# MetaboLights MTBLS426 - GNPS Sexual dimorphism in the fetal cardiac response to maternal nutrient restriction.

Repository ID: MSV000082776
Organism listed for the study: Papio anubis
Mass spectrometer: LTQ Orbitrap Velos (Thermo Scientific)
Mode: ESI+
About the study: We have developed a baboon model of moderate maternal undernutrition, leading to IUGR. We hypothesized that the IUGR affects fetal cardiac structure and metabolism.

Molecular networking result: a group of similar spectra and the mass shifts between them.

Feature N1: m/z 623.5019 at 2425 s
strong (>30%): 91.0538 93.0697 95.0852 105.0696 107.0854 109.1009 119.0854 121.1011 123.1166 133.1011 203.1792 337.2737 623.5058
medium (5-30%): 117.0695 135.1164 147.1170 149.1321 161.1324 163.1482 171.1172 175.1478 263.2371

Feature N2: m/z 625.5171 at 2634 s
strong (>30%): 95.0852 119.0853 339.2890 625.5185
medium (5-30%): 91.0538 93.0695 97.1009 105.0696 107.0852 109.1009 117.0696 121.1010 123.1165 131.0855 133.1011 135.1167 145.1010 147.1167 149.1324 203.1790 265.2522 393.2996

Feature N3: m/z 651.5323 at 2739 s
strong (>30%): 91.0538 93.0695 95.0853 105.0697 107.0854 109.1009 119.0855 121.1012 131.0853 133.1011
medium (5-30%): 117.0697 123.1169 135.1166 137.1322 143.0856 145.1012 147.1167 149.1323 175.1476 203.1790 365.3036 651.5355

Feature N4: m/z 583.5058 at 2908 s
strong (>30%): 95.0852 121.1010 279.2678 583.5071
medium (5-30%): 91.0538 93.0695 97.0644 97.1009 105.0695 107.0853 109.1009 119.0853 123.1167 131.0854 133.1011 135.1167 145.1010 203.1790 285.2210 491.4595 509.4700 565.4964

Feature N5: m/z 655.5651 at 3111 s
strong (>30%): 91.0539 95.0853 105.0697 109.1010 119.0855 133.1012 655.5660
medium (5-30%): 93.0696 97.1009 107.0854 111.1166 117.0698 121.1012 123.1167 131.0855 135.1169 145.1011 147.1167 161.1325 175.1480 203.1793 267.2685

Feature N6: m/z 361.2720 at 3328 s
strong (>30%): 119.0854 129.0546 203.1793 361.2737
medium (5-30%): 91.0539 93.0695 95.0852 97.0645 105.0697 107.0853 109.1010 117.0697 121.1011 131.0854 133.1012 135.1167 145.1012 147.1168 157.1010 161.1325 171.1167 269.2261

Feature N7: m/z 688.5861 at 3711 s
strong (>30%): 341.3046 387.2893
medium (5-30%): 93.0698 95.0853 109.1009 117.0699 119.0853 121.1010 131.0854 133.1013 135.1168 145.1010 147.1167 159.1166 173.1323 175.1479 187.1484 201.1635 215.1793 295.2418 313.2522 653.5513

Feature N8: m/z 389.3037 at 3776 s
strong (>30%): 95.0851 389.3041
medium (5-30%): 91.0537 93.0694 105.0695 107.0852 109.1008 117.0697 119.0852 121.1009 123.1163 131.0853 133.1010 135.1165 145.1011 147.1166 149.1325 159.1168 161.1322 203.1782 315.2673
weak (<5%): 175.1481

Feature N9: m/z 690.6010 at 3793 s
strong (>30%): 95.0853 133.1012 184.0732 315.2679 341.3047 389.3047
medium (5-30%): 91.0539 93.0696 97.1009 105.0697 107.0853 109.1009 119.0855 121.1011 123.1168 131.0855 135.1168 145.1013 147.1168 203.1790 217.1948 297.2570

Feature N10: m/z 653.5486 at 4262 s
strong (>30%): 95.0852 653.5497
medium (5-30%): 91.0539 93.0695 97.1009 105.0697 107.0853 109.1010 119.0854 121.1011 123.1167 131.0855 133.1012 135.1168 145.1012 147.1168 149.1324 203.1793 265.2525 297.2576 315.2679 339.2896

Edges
N1 to N2: +2.0152, +H2
N2 to N10: +28.0316, +C2H4
N6 to N1: +262.2299, +C18H30O
N6 to N8: +28.0316, +C2H4
N8 to N5: +266.2614, +C18H34O
N8 to N3: +262.2286, +C18H30O
N8 to N4: +194.2021, +C14H26
N5 to N9: +35.0359, +H5NO
N7 to N9: +2.0150, +H2

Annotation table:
N2: C41H69O4+; most likely C41H70O5 as [M+H-H2O]+. No structure assigned. Class: Glycerolipids.
N1: C41H67O4+; most likely C41H68O5 as [M+H-H2O]+. No structure assigned.
N10: Fragment formulas: 121.1011 C9H13+, 95.0852 C7H11+. The ion is best explained as C43H73O4+.
N6: Composition C23H37O3+; not identified further.
N8: Composition C25H41O3+; not identified further.
N5: C43H75O4+; most likely C43H76O5 as [M+H-H2O]+. No structure assigned. Class: Glycerolipids.
N3: C43H71O4+; most likely C43H72O5 as [M+H-H2O]+. No structure assigned. Class: Glycerolipids. Estimated probability 0.92.
N4: Best ion formula, uncertain: C39H67O3+.
N9: C43H76O5, seen as [M+NH4]+: DG 18:0_22:4.
N7: Level 3: DG 18:0_22:5 | C43H74O5 | [M+NH4]+.
